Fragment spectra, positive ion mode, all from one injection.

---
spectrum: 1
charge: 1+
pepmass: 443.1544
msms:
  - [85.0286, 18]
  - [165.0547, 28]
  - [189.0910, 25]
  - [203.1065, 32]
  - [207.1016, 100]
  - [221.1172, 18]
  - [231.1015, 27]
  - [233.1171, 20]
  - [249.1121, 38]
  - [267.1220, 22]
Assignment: Ion formula C20H27O11+; adduct and structure open. Estimated probability 0.99. Retention 3.2 min.
Annotated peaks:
267.1220 = C14H19O5+
249.1121 = C14H17O4+
233.1171 = C14H17O3+
231.1015 = C14H15O3+
221.1172 = C13H17O3+
207.1016 = C12H15O3+
203.1065 = C13H15O2+
189.0910 = C12H13O2+
165.0547 = C9H9O3+
85.0286 = C4H5O2+

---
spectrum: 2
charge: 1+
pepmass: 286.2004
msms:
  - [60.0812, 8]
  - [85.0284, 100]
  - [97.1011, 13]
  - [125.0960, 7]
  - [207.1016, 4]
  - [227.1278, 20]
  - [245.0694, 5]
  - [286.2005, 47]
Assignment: Tentative composition C15H28NO4+. Class: Fatty Acyls. Estimated probability 0.82. Retention 3.2 min.
Annotated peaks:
286.2005 = precursor
227.1278 = C12H19O4+ loss of C3H9N
125.0960 = C8H13O+
97.1011 = C7H13+
85.0284 = C4H5O2+
60.0812 = C3H10N+

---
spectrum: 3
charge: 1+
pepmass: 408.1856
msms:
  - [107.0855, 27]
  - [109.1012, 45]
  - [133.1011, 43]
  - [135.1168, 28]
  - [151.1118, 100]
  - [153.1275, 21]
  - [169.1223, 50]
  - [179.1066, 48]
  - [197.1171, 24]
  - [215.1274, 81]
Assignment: C17H30NO10+; most likely C17H26O10 as [M+NH4]+. No structure assigned. Estimated probability 0.95. Retention 3.3 min.
Annotated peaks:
215.1274 = C11H19O4+
197.1171 = C11H17O3+
179.1066 = C11H15O2+
169.1223 = C10H17O2+
153.1275 = C10H17O+
151.1118 = C10H15O+
135.1168 = C10H15+
133.1011 = C10H13+
109.1012 = C8H13+
107.0855 = C8H11+

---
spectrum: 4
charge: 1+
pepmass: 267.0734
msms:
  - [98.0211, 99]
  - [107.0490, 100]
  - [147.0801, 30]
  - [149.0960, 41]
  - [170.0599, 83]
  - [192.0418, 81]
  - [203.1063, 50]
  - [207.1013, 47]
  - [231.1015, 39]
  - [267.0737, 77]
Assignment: C13H12N2NaO3+; most likely C13H12N2O3 as [M+Na]+. No structure assigned. Estimated probability 0.95. Retention 3.1 min.
Possible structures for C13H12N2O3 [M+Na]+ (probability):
Indolyl-3-acryloylglycine, O=C(O)CNC(=O)C=Cc1c[nH]c2ccccc12 0.18
2-[3-(1H-indol-2-yl)prop-2-enoylamino]acetic acid, O=C(O)CNC(=O)C=Cc1cc2ccccc2[nH]1 0.18
something else 0.64
Annotated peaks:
267.0737 = precursor
192.0418 = C11H7NNaO+ loss of C2H5NO2
170.0599 = C11H8NO+ loss of C2H4NNaO2
147.0801 = C10H11O+
107.0490 = C7H7O+
98.0211 = C2H5NNaO2+

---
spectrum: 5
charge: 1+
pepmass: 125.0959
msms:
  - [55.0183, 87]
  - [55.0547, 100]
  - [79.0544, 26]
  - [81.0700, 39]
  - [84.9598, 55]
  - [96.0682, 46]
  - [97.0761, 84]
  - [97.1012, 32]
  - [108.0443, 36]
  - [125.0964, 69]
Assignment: Ion formula C8H13O+; adduct and structure open. Estimated probability 1.00. Retention 3.2 min.
Annotated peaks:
125.0964 = precursor
97.1012 = C7H13+ loss of CO
81.0700 = C6H9+ loss of C2H4O
79.0544 = C6H7+ loss of C2H6O
55.0547 = C4H7+ loss of C4H6O
55.0183 = C3H3O+ loss of C5H10

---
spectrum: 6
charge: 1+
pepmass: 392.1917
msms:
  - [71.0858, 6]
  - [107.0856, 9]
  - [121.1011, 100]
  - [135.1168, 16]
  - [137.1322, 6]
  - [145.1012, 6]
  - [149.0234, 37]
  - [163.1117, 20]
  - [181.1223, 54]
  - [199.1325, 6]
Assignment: C17H30NO9+; most likely C17H26O9 as [M+NH4]+. No structure assigned. Estimated probability 0.97. Retention 3.3 min.
Annotated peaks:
199.1325 = C11H19O3+
181.1223 = C11H17O2+
163.1117 = C11H15O+
149.0234 = C8H5O3+
145.1012 = C11H13+
137.1322 = C10H17+
135.1168 = C10H15+
121.1011 = C9H13+
107.0856 = C8H11+
71.0858 = C5H11+

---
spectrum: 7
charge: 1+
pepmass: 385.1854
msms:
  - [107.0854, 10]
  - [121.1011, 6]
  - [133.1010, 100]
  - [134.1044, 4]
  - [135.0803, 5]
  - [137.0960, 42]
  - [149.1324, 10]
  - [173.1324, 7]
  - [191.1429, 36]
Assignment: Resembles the [M+H-H2O]+ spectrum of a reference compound (CC(=O)CCC1=C(C)C(OC2OC(CO)C(O)C(O)C2O)C(O)CC1(C)C, m/z 371.2064); the precursor differs by +O -H2. (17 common, 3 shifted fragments) Ion formula C19H29O8+. The link is tentative. Retention 3.1 min.
Annotated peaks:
191.1429 = C13H19O+
173.1324 = C13H17+
149.1324 = C11H17+
137.0960 = C9H13O+
135.0803 = C9H11O+
133.1010 = C10H13+
121.1011 = C9H13+
107.0854 = C8H11+

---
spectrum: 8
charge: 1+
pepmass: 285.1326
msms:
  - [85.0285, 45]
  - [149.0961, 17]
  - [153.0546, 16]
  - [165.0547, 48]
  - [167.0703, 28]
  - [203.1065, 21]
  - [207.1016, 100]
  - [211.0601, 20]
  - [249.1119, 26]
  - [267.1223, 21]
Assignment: C14H21O6+; most likely C14H20O6 as [M+H]+. No structure assigned. Estimated probability 0.99. Retention 3.2 min.
Possible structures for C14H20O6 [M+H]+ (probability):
Cc1c(CCCC(C)O)oc(CCC(=O)O)c1C(=O)O 0.21
something else 0.79
Annotated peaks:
267.1223 = C14H19O5+ loss of H2O
249.1119 = C14H17O4+ loss of 2 H2O
211.0601 = C10H11O5+ loss of C4H10O
207.1016 = C12H15O3+ loss of C2H6O3
203.1065 = C13H15O2+ loss of CH6O4
167.0703 = C9H11O3+
165.0547 = C9H9O3+
153.0546 = C8H9O3+
149.0961 = C10H13O+
85.0285 = C4H5O2+

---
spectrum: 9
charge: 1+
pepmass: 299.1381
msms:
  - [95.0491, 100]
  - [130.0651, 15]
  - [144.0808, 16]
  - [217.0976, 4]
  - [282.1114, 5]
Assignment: C17H19N2O3+; most likely C17H18N2O3 as [M+H]+. No structure assigned. Estimated probability 0.82. Retention 3.3 min.
Possible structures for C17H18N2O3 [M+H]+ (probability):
Cc1ccc(CNC(Cc2c[nH]c3ccccc23)C(=O)O)o1 0.15
something else 0.85
Annotated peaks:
282.1114 = C17H16NO3+ loss of NH3
217.0976 = C12H13N2O2+ loss of C5H6O
144.0808 = C10H10N+
130.0651 = C9H8N+
95.0491 = C6H7O+

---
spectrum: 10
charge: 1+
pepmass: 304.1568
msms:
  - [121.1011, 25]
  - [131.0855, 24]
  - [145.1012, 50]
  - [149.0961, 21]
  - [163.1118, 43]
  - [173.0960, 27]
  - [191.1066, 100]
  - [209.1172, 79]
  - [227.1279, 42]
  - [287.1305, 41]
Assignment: The ion is best explained as C14H26NO4S+. Retention 3.2 min.
Annotated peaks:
287.1305 = C14H23O4S+ loss of NH3
227.1279 = C12H19O4+ loss of C2H7NS
209.1172 = C12H17O3+ loss of C2H9NOS
191.1066 = C12H15O2+
173.0960 = C12H13O+
163.1118 = C11H15O+
149.0961 = C10H13O+
145.1012 = C11H13+
131.0855 = C10H11+
121.1011 = C9H13+

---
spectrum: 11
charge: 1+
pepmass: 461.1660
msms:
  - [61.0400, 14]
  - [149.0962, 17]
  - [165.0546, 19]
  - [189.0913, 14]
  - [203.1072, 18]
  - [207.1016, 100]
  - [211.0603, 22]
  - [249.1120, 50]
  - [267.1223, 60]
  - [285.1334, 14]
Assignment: C20H29O12+; most likely C20H28O12 as [M+H]+. No structure assigned. Estimated probability 0.94. Retention 3.2 min.
Annotated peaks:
285.1334 = C14H21O6+
267.1223 = C14H19O5+
249.1120 = C14H17O4+
211.0603 = C10H11O5+
207.1016 = C12H15O3+
203.1072 = C13H15O2+
189.0913 = C12H13O2+
165.0546 = C9H9O3+
149.0962 = C10H13O+

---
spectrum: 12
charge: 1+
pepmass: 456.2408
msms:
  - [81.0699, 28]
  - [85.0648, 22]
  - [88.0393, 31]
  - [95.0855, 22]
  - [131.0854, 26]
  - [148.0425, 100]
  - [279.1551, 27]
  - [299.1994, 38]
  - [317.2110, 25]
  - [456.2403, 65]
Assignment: Ion formula C23H38NO6S+; adduct and structure open. Estimated probability 0.98. Retention 3.2 min.
Annotated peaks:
456.2403 = precursor
317.2110 = C20H29O3+
299.1994 = C20H27O2+
148.0425 = C5H10NO2S+
131.0854 = C10H11+
95.0855 = C7H11+
88.0393 = C3H6NO2+
85.0648 = C5H9O+
81.0699 = C6H9+

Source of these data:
Sample origin: Homo sapiens
Instrument: Q Exactive
Preparation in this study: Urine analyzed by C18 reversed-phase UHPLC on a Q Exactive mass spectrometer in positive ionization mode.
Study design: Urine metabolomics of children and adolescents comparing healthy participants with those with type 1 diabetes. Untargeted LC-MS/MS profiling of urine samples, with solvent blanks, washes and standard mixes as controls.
Clinical group: healthy
Method: C18 RP-UHPLC positive mode, Q Exactive
Material: urine
Dataset: SEED Grants - - Urine
MassIVE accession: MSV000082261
